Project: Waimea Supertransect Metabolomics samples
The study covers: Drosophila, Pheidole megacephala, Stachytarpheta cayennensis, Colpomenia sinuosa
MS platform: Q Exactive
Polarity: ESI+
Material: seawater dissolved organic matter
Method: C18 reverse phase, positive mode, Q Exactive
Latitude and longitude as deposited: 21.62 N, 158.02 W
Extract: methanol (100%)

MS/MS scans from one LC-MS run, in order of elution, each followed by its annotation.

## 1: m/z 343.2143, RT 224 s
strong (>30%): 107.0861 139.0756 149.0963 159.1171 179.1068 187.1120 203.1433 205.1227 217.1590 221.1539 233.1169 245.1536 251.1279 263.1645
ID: C18H31O6+; most likely C18H30O6 as [M+H]+. No structure assigned. Estimated probability 0.91.
Peak formulas, by exact mass: m/z 263.1645 C16H23O3+ (C2H8O3 lost); m/z 245.1536 C16H21O2+ (C2H10O4 lost); m/z 221.1539 C14H21O2+; m/z 217.1590 C15H21O+; m/z 187.1120 C13H15O+; m/z 179.1068 C11H15O2+; m/z 159.1171 C12H15+; m/z 149.0963 C10H13O+; m/z 139.0756 C8H11O2+; m/z 107.0861 C8H11+

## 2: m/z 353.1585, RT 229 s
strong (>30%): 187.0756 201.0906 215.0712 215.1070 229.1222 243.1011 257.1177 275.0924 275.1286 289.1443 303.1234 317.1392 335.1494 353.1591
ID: C18H25O7+; most likely C18H24O7 as [M+H]+. No structure assigned. Estimated probability 0.92.
Peak formulas, by exact mass: m/z 353.1591 C18H25O7+ (precursor); m/z 335.1494 C18H23O6+ (H2O lost); m/z 317.1392 C18H21O5+ (2 H2O lost); m/z 303.1234 C17H19O5+ (CH6O2 lost); m/z 289.1443 C17H21O4+ (CH2O2 + H2O lost); m/z 275.1286 C16H19O4+ (C2H6O3 lost); m/z 275.0924 C15H15O5+ (C3H10O2 lost); m/z 257.1177 C16H17O3+ (C2H8O4 lost); m/z 229.1222 C15H17O2+; m/z 215.1070 C14H15O2+; m/z 187.0756 C12H11O2+

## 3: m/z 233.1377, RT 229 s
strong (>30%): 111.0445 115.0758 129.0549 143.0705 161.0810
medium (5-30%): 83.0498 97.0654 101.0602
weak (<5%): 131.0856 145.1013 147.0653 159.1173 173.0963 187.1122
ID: C11H21O5+; most likely C11H20O5 as [M+H]+. No structure assigned. Estimated probability 1.00.
Ranked candidates for C11H20O5 [M+H]+: 6-O-(4-hydroxybutyl) 1-O-methyl hexanedioate, COC(=O)CCCCC(=O)OCCCCO, p=0.26; 7-(4-hydroxybutoxy)-7-oxoheptanoic acid, O=C(O)CCCCCC(=O)OCCCCO, p=0.16; neopentyl glycol adipate, CC(C)(CO)COC(=O)CCCCC(=O)O, p=0.03; none of these, p=0.55
Peak formulas, by exact mass: m/z 161.0810 C7H13O4+ (C4H8O lost); m/z 143.0705 C7H11O3+ (C4H10O2 lost); m/z 129.0549 C6H9O3+; m/z 115.0758 C6H11O2+; m/z 111.0445 C6H7O2+; m/z 101.0602 C5H9O2+; m/z 97.0654 C6H9O+; m/z 83.0498 C5H7O+

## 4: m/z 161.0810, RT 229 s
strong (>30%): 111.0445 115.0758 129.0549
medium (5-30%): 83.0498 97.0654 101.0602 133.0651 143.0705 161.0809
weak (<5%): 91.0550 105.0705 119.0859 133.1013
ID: Composition C7H13O4+; not identified further. Possibly formed in the source. Estimated probability 1.00. May be an in-source fragment of 3.
Peak formulas, by exact mass: m/z 161.0809 C7H13O4+ (precursor); m/z 143.0705 C7H11O3+ (H2O lost); m/z 129.0549 C6H9O3+ (CH4O lost); m/z 115.0758 C6H11O2+ (CH2O2 lost); m/z 111.0445 C6H7O2+ (CH6O2 lost); m/z 101.0602 C5H9O2+ (C2H4O2 lost); m/z 97.0654 C6H9O+ (CH2O2 + H2O lost); m/z 83.0498 C5H7O+ (C2H6O3 lost)

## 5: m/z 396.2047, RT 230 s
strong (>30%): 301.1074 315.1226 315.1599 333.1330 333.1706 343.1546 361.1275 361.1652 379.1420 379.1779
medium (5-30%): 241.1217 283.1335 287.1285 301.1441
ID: Unknown.

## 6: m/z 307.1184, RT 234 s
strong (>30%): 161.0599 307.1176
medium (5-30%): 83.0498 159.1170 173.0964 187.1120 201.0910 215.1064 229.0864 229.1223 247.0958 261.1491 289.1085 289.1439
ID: Composition C16H19O6+; not identified further. Estimated probability 0.97.
Peak formulas, by exact mass: m/z 307.1176 C16H19O6+ (precursor); m/z 289.1085 C16H17O5+ (H2O lost); m/z 229.1223 C15H17O2+ (CH2O4 lost); m/z 229.0864 C14H13O3+ (C2H6O3 lost); m/z 215.1064 C14H15O2+ (C2H4O4 lost); m/z 201.0910 C13H13O2+; m/z 187.1120 C13H15O+; m/z 173.0964 C12H13O+; m/z 161.0599 C10H9O2+; m/z 159.1170 C12H15+; m/z 83.0498 C5H7O+

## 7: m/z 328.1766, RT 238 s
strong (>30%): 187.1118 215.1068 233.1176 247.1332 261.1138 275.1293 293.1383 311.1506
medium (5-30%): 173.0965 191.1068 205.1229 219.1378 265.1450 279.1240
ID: C16H26NO6+; most likely C16H22O6 as [M+NH4]+. No structure assigned. Estimated probability 0.99.
Peak formulas, by exact mass: m/z 311.1506 C16H23O6+ (NH3 lost); m/z 293.1383 C16H21O5+ (H2O + NH3 lost); m/z 279.1240 C15H19O5+ (CH7NO lost); m/z 275.1293 C16H19O4+ (2 H2O + NH3 lost); m/z 265.1450 C15H21O4+ (CH5NO2 lost); m/z 261.1138 C15H17O4+ (CH9NO2 lost); m/z 247.1332 C15H19O3+ (CH7NO3 lost); m/z 233.1176 C14H17O3+ (C2H9NO3 lost); m/z 219.1378 C14H19O2+; m/z 215.1068 C14H15O2+; m/z 205.1229 C13H17O2+; m/z 191.1068 C12H15O2+; m/z 187.1118 C13H15O+; m/z 173.0965 C12H13O+

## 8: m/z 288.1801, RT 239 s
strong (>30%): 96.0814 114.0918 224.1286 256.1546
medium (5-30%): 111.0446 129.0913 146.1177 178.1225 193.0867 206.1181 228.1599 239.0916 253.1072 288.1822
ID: Composition C14H26NO5+; not identified further. Likely class: Fatty Acyls. Estimated probability 1.00.
Peak formulas, by exact mass: m/z 288.1822 C14H26NO5+ (precursor); m/z 256.1546 C13H22NO4+ (CH4O lost); m/z 228.1599 C12H22NO3+ (C2H4O2 lost); m/z 224.1286 C12H18NO3+ (C2H8O2 lost); m/z 206.1181 C12H16NO2+ (C2H10O3 lost); m/z 193.0867 C11H13O3+ (C3H13NO2 lost); m/z 178.1225 C11H16NO+; m/z 146.1177 C7H16NO2+; m/z 129.0913 C7H13O2+; m/z 114.0918 C6H12NO+; m/z 111.0446 C6H7O2+; m/z 96.0814 C6H10N+
